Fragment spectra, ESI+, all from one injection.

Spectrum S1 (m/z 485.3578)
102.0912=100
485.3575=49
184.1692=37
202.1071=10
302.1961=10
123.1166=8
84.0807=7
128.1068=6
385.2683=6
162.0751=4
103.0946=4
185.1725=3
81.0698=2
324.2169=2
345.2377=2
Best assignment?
C26H49N2O6+; most likely C26H48N2O6 as [M+H]+. No structure assigned. Confidence 0.97. It comes off at 1.0 min.
Structure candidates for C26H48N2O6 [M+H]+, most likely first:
0.49 CC1(C)CC(OC(=O)CCC(=O)OC2CC(C)(C)N(CCO)C(C)(C)C2)CC(C)(C)N1CCO
0.05 CCON1C(C)(C)CC(OC(=O)CCC(=O)OC2CC(C)(C)N(OCC)C(C)(C)C2)CC1(C)C
0.46 something else
Peaks:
84.0807 = C5H10N+
102.0912 = C5H12NO+
123.1166 = C9H15+
128.1068 = C7H14NO+
184.1692 = C11H22NO+
202.1071 = C9H16NO4+
302.1961 = C15H28NO5+ (loss of C11H21NO)
385.2683 = C20H37N2O5+ (loss of C6H12O)
485.3575 = C26H49N2O6+ precursor

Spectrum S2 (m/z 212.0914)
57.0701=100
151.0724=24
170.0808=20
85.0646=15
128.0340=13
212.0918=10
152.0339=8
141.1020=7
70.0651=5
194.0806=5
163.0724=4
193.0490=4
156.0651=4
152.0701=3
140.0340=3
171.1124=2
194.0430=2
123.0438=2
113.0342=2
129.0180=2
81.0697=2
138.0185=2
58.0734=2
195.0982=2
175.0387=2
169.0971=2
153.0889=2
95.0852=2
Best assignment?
C10H14NO4+; most likely C10H13NO4 as [M+H]+. No structure assigned. Confidence 0.85. It comes off at 1.0 min.
Peaks:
57.0701 = C4H9+ (loss of C6H5NO4)
70.0651 = C4H8N+ (loss of C6H6O4)
85.0646 = C5H9O+ (loss of C5H5NO3)
128.0340 = C5H6NO3+ (loss of C5H8O)
152.0339 = C7H6NO3+ (loss of C3H8O)
170.0808 = C8H12NO3+ (loss of C2H2O)
194.0806 = C10H12NO3+ (loss of H2O)
212.0918 = C10H14NO4+ precursor

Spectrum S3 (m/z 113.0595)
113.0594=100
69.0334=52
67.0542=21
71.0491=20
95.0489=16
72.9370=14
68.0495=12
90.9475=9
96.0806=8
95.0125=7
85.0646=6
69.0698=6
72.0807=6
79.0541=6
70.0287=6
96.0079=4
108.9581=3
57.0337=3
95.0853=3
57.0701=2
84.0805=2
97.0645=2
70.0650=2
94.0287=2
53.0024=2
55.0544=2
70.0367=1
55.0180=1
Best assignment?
Ion formula C6H9O2+; adduct and structure open. Confidence 1.00. It comes off at 1.1 min.
Structure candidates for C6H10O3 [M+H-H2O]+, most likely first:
0.14 (Hydroxyethyl)methacrylate, C=C(C)C(=O)OCCO
0.86 something else
Peaks:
57.0337 = C3H5O+ (loss of C3H4O)
57.0701 = C4H9+ (loss of C2O2)
67.0542 = C5H7+ (loss of CH2O2)
69.0334 = C4H5O+ (loss of C2H4O)
69.0698 = C5H9+ (loss of CO2)
71.0491 = C4H7O+ (loss of C2H2O)
85.0646 = C5H9O+ (loss of CO)
95.0489 = C6H7O+ (loss of H2O)
113.0594 = C6H9O2+ precursor

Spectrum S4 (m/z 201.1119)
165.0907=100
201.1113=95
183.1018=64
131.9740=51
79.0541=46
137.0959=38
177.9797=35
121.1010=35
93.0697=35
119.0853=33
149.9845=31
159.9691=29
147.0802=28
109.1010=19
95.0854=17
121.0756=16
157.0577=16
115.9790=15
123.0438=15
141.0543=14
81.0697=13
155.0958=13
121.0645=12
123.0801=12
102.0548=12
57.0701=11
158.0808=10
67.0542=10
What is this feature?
Ion formula C10H17O4+; adduct and structure open. Confidence 0.99. It comes off at 1.1 min.
Peaks:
57.0701 = C4H9+ (loss of C6H8O4)
67.0542 = C5H7+ (loss of C5H10O4)
79.0541 = C6H7+ (loss of C4H10O4)
81.0697 = C6H9+ (loss of C4H8O4)
93.0697 = C7H9+ (loss of C3H8O4)
95.0854 = C7H11+ (loss of C3H6O4)
109.1010 = C8H13+ (loss of C2H4O4)
119.0853 = C9H11+ (loss of CH6O4)
121.0645 = C8H9O+ (loss of C2H8O3)
123.0438 = C7H7O2+ (loss of C3H10O2)
123.0801 = C8H11O+ (loss of C2H6O3)
137.0959 = C9H13O+ (loss of CH2O2 + H2O)
141.0543 = C7H9O3+ (loss of C3H8O)
147.0802 = C10H11O+ (loss of 3 H2O)
165.0907 = C10H13O2+ (loss of 2 H2O)
183.1018 = C10H15O3+ (loss of H2O)
201.1113 = C10H17O4+ precursor

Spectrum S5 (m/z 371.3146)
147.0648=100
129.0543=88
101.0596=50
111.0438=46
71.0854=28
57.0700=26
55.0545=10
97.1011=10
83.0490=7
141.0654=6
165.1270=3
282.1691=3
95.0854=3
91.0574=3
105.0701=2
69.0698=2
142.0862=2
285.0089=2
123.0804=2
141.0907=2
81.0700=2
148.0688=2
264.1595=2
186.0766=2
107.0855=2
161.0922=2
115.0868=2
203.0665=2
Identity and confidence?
C22H42O4, [M+H]+: Di(2-ethylhexyl) adipate or an isomer (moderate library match). CCCCC(CC)COC(=O)CCCCC(=O)OCC(CC)CCCC. Compound class: Lipids and lipid-like molecules > Fatty Acyls. It comes off at 1.1 min.
Peaks:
55.0545 = C4H7+
57.0700 = C4H9+
69.0698 = C5H9+
71.0854 = C5H11+
101.0596 = C5H9O2+
111.0438 = C6H7O2+
129.0543 = C6H9O3+
147.0648 = C6H11O4+

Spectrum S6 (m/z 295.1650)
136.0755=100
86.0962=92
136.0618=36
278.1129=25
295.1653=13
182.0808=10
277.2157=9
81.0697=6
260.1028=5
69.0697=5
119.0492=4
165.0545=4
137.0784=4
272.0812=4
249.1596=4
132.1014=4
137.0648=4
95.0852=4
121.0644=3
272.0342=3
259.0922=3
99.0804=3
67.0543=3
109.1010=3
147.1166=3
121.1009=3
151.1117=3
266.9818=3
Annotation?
C15H23N2O4+; most likely C15H22N2O4 as [M+H]+. No structure assigned. Likely class: Carboxylic acids and derivatives. Confidence 0.99. It comes off at 1.2 min.
Peaks:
69.0697 = C5H9+
81.0697 = C6H9+
86.0962 = C5H12N+
119.0492 = C8H7O+ (loss of C7H16N2O3)
136.0755 = C8H10NO+ (loss of C7H13NO3)
165.0545 = C9H9O3+ (loss of C6H14N2O)
182.0808 = C9H12NO3+ (loss of C6H11NO)
295.1653 = C15H23N2O4+ precursor

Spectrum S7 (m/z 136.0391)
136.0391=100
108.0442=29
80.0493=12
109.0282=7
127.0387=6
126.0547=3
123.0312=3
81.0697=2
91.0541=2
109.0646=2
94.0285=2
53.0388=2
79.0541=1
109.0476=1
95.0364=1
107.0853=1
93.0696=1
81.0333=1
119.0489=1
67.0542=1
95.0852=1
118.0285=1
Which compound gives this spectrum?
Ion formula C7H6NO2+; adduct and structure open. Confidence 0.98. It comes off at 1.2 min.
Peaks:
53.0388 = C4H5+ (loss of C3HNO2)
80.0493 = C5H6N+ (loss of C2O2)
94.0285 = C5H4NO+ (loss of C2H2O)
108.0442 = C6H6NO+ (loss of CO)
109.0282 = C6H5O2+ (loss of HCN)
136.0391 = C7H6NO2+ precursor

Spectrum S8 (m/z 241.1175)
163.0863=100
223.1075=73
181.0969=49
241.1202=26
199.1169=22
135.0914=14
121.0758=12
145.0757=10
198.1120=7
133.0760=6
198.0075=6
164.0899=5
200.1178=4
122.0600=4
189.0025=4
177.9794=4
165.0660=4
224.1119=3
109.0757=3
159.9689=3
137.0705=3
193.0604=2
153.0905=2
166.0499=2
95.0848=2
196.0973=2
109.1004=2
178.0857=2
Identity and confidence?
C11H17N2O4+; most likely C11H16N2O4 as [M+H]+. No structure assigned. Confidence 0.98. It comes off at 1.2 min.
Peaks:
121.0758 = C7H9N2+ (loss of C4H8O4)
122.0600 = C7H8NO+ (loss of C4H9NO3)
133.0760 = C8H9N2+ (loss of C3H8O4)
135.0914 = C8H11N2+ (loss of C3H6O4)
145.0757 = C9H9N2+ (loss of C2H8O4)
163.0863 = C9H11N2O+ (loss of C2H6O3)
181.0969 = C9H13N2O2+ (loss of C2H4O2)
198.1120 = C10H16NO3+ (loss of HNCO)
223.1075 = C11H15N2O3+ (loss of H2O)
241.1202 = C11H17N2O4+ precursor

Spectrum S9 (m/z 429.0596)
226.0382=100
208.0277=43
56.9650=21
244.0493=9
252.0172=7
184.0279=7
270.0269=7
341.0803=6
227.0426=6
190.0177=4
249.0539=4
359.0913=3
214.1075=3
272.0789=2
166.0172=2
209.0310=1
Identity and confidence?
Unassigned. It comes off at 1.2 min.

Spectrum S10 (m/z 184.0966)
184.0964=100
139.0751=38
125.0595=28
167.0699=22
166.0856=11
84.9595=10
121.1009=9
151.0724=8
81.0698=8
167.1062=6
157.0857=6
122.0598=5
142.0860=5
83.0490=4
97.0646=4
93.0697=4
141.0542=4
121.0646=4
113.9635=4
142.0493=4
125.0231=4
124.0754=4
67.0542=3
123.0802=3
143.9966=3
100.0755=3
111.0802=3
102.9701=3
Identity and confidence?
C9H14NO3+; most likely C9H13NO3 as [M+H]+. No structure assigned. Confidence 0.91. It comes off at 1.2 min.
Structure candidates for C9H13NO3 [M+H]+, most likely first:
0.10 3-Aipta, CC(=O)C1=C(O)C(C(C)C)NC1=O
0.90 something else
Peaks:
67.0542 = C5H7+ (loss of C4H7NO3)
81.0698 = C6H9+ (loss of C3H5NO3)
83.0490 = C5H7O+ (loss of C4H7NO2)
93.0697 = C7H9+ (loss of C2H5NO3)
97.0646 = C6H9O+ (loss of C3H5NO2)
100.0755 = C5H10NO+ (loss of C4H4O2)
111.0802 = C7H11O+ (loss of C2H3NO2)
121.0646 = C8H9O+ (loss of CH5NO2)
122.0598 = C7H8NO+ (loss of C2H6O2)
123.0802 = C8H11O+ (loss of CH3NO2)
124.0754 = C7H10NO+ (loss of C2H4O2)
125.0231 = C6H5O3+ (loss of C3H9N)
125.0595 = C7H9O2+ (loss of C2H5NO)
139.0751 = C8H11O2+ (loss of CH3NO)
141.0542 = C7H9O3+ (loss of C2H5N)
142.0493 = C6H8NO3+ (loss of C3H6)
142.0860 = C7H12NO2+ (loss of C2H2O)
157.0857 = C8H13O3+ (loss of HCN)
166.0856 = C9H12NO2+ (loss of H2O)
167.0699 = C9H11O3+ (loss of NH3)
184.0964 = C9H14NO3+ precursor

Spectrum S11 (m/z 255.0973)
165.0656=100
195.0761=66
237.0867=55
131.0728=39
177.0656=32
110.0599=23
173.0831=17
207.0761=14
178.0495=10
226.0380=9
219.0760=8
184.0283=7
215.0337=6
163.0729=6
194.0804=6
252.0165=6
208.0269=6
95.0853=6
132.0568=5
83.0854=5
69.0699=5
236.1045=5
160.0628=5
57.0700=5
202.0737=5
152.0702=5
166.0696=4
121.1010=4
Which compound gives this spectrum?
Ion formula C11H15N2O5+; adduct and structure open. Likely class: Benzene and substituted derivatives. Confidence 1.00. It comes off at 1.2 min.
Peaks:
57.0700 = C4H9+ (loss of C7H6N2O5)
69.0699 = C5H9+ (loss of C6H6N2O5)
83.0854 = C6H11+ (loss of C5H4N2O5)
95.0853 = C7H11+ (loss of C4H4N2O5)
110.0599 = C6H8NO+ (loss of C5H7NO4)
131.0728 = C9H9N+•
152.0702 = C8H10NO2+ (loss of C3H5NO3)
165.0656 = C8H9N2O2+ (loss of C3H6O3)
177.0656 = C9H9N2O2+ (loss of C2H6O3)
178.0495 = C9H8NO3+ (loss of C2H7NO2)
194.0804 = C10H12NO3+ (loss of CH3NO2)
195.0761 = C9H11N2O3+ (loss of C2H4O2)
207.0761 = C10H11N2O3+ (loss of CH4O2)
219.0760 = C11H11N2O3+ (loss of 2 H2O)
237.0867 = C11H13N2O4+ (loss of H2O)

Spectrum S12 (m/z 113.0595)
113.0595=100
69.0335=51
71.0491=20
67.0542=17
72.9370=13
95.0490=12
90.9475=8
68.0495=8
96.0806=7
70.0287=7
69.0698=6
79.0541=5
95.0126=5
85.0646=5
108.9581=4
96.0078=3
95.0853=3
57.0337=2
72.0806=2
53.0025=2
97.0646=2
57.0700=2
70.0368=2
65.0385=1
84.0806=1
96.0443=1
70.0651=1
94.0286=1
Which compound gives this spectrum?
Ion formula C6H9O2+; adduct and structure open. May be an in-source fragment. Confidence 1.00. It comes off at 1.2 min.
Peaks:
57.0337 = C3H5O+ (loss of C3H4O)
67.0542 = C5H7+ (loss of CH2O2)
69.0335 = C4H5O+ (loss of C2H4O)
69.0698 = C5H9+ (loss of CO2)
71.0491 = C4H7O+ (loss of C2H2O)
85.0646 = C5H9O+ (loss of CO)
95.0490 = C6H7O+ (loss of H2O)
113.0595 = C6H9O2+ precursor

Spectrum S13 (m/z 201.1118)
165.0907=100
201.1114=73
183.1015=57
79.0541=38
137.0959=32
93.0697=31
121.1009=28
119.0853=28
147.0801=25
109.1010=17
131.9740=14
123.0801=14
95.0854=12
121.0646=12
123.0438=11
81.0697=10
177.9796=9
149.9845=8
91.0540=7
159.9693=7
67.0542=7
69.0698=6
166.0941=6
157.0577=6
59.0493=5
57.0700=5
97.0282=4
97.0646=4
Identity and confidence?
Ion formula C10H17O4+; adduct and structure open. Confidence 1.00. It comes off at 1.3 min.
Peaks:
57.0700 = C4H9+ (loss of C6H8O4)
59.0493 = C3H7O+ (loss of C7H10O3)
67.0542 = C5H7+ (loss of C5H10O4)
69.0698 = C5H9+ (loss of C5H8O4)
79.0541 = C6H7+ (loss of C4H10O4)
81.0697 = C6H9+ (loss of C4H8O4)
91.0540 = C7H7+ (loss of C3H10O4)
93.0697 = C7H9+ (loss of C3H8O4)
95.0854 = C7H11+ (loss of C3H6O4)
97.0282 = C5H5O2+ (loss of C5H12O2)
97.0646 = C6H9O+ (loss of C4H8O3)
109.1010 = C8H13+ (loss of C2H4O4)
119.0853 = C9H11+ (loss of CH6O4)
121.0646 = C8H9O+ (loss of C2H8O3)
123.0438 = C7H7O2+ (loss of C3H10O2)
123.0801 = C8H11O+ (loss of C2H6O3)
137.0959 = C9H13O+ (loss of CH2O2 + H2O)
147.0801 = C10H11O+ (loss of 3 H2O)
165.0907 = C10H13O2+ (loss of 2 H2O)
183.1015 = C10H15O3+ (loss of H2O)
201.1114 = C10H17O4+ precursor

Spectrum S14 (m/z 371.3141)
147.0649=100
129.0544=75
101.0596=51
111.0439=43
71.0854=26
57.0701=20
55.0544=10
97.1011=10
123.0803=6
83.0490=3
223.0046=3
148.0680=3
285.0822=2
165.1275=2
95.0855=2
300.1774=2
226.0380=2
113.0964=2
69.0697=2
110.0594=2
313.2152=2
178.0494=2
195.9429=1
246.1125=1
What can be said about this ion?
C22H42O4, seen as [M+H]+. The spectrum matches Di(2-ethylhexyl) adipate, CCCCC(CC)COC(=O)CCCCC(=O)OCC(CC)CCCC (MSI level 2). Belongs to Lipids and lipid-like molecules / Fatty Acyls. It comes off at 1.3 min.
Peaks:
55.0544 = C4H7+
57.0701 = C4H9+
69.0697 = C5H9+
71.0854 = C5H11+
101.0596 = C5H9O2+
111.0439 = C6H7O2+
129.0544 = C6H9O3+
147.0649 = C6H11O4+

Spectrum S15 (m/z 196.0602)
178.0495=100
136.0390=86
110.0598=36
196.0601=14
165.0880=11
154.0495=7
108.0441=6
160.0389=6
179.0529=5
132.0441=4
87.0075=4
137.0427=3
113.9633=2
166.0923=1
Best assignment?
Ion formula C9H10NO4+; adduct and structure open. Confidence 1.00. It comes off at 1.3 min.
Peaks:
108.0441 = C6H6NO+ (loss of C3H4O3)
110.0598 = C6H8NO+ (loss of C3H2O3)
132.0441 = C8H6NO+ (loss of CH2O2 + H2O)
136.0390 = C7H6NO2+ (loss of C2H4O2)
154.0495 = C7H8NO3+ (loss of C2H2O)
160.0389 = C9H6NO2+ (loss of 2 H2O)
178.0495 = C9H8NO3+ (loss of H2O)
196.0601 = C9H10NO4+ precursor

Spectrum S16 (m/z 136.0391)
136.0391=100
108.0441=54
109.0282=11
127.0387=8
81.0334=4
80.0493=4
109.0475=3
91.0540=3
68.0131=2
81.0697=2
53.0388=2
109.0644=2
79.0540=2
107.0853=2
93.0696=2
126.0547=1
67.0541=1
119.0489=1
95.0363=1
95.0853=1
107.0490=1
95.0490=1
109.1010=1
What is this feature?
Ion formula C7H6NO2+; adduct and structure open. Confidence 0.98. It comes off at 1.3 min.
Peaks:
68.0131 = C3H2NO+ (loss of C4H4O)
80.0493 = C5H6N+ (loss of C2O2)
81.0334 = C5H5O+ (loss of C2HNO)
108.0441 = C6H6NO+ (loss of CO)
109.0282 = C6H5O2+ (loss of HCN)
136.0391 = C7H6NO2+ precursor

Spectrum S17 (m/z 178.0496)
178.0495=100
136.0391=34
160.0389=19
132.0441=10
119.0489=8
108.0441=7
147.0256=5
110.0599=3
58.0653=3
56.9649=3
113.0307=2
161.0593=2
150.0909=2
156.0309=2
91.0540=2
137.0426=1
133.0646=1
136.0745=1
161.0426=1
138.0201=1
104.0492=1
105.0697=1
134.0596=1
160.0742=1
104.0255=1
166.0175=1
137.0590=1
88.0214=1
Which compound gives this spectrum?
Ion formula C9H8NO3+; adduct and structure open. Confidence 1.00. It comes off at 1.3 min.
Peaks:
91.0540 = C7H7+ (loss of C2HNO3)
108.0441 = C6H6NO+ (loss of C3H2O2)
119.0489 = C8H7O+ (loss of CHNO2)
132.0441 = C8H6NO+ (loss of CH2O2)
136.0391 = C7H6NO2+ (loss of C2H2O)
160.0389 = C9H6NO2+ (loss of H2O)
178.0495 = C9H8NO3+ precursor

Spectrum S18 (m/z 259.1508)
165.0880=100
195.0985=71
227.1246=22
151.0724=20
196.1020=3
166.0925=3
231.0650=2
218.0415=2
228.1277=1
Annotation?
C9H19N6O3+; most likely C9H18N6O3 as [M+H]+. No structure assigned. Likely class: Triazines. Confidence 0.97. It comes off at 1.4 min.
Structure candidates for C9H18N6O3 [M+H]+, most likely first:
0.45 COCNc1nc(NCOC)nc(NCOC)n1
0.24 COCNc1nc(N)nc(N(COC)COC)n1
0.31 something else
Peaks:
165.0880 = C6H9N6+ (loss of C3H10O3)
195.0985 = C7H11N6O+ (loss of C2H8O2)
227.1246 = C8H15N6O2+ (loss of CH4O)

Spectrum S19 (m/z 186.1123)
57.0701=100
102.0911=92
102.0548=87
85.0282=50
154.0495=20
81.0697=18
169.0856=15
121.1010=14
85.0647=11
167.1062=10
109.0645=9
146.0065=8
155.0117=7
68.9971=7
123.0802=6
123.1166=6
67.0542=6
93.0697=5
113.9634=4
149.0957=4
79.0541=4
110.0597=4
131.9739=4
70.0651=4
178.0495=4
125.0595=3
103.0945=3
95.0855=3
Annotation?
Ion formula C9H16NO3+; adduct and structure open. Confidence 0.96. It comes off at 1.4 min.
Peaks:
57.0701 = C4H9+ (loss of C5H7NO3)
67.0542 = C5H7+ (loss of C4H9NO3)
68.9971 = C3HO2+ (loss of C6H15NO)
79.0541 = C6H7+ (loss of C3H9NO3)
81.0697 = C6H9+ (loss of C3H7NO3)
85.0282 = C4H5O2+ (loss of C5H11NO)
85.0647 = C5H9O+ (loss of C4H7NO2)
93.0697 = C7H9+ (loss of C2H7NO3)
102.0548 = C4H8NO2+ (loss of C5H8O)
102.0911 = C5H12NO+ (loss of C4H4O2)
109.0645 = C7H9O+ (loss of C2H7NO2)
110.0597 = C6H8NO+ (loss of C3H8O2)
123.0802 = C8H11O+ (loss of CH5NO2)
169.0856 = C9H13O3+ (loss of NH3)

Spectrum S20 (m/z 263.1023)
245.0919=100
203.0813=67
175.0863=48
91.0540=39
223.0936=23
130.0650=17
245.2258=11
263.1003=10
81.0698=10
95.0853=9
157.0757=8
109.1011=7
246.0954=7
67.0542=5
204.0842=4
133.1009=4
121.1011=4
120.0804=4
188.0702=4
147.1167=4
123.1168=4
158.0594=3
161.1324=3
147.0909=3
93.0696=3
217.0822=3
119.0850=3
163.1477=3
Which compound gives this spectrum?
C13H15N2O4+; most likely C13H14N2O4 as [M+H]+. No structure assigned. Confidence 0.98. It comes off at 1.4 min.
Structure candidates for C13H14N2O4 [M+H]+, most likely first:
0.46 O=C(O)CC1NC(=O)C(Cc2ccccc2)NC1=O
0.54 something else
Peaks:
67.0542 = C5H7+ (loss of C8H8N2O4)
81.0698 = C6H9+ (loss of C7H6N2O4)
91.0540 = C7H7+ (loss of C6H8N2O4)
95.0853 = C7H11+ (loss of C6H4N2O4)
130.0650 = C9H8N+ (loss of C4H7NO4)
157.0757 = C10H9N2+ (loss of C3H6O4)
175.0863 = C10H11N2O+ (loss of C3H4O3)
203.0813 = C11H11N2O2+ (loss of C2H4O2)
245.0919 = C13H13N2O3+ (loss of H2O)
263.1003 = C13H15N2O4+ precursor

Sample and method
Organism: Alternaria
MS platform: Q Exactive
Preparation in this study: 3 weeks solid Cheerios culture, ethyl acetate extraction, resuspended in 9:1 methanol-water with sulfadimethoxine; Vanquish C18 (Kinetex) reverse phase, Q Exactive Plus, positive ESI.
Material: fungal culture extract
Method: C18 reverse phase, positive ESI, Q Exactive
Time: 3 weeks
Extract: ethyl acetate
Data set: Chemical and Genetic Fungal Diversity
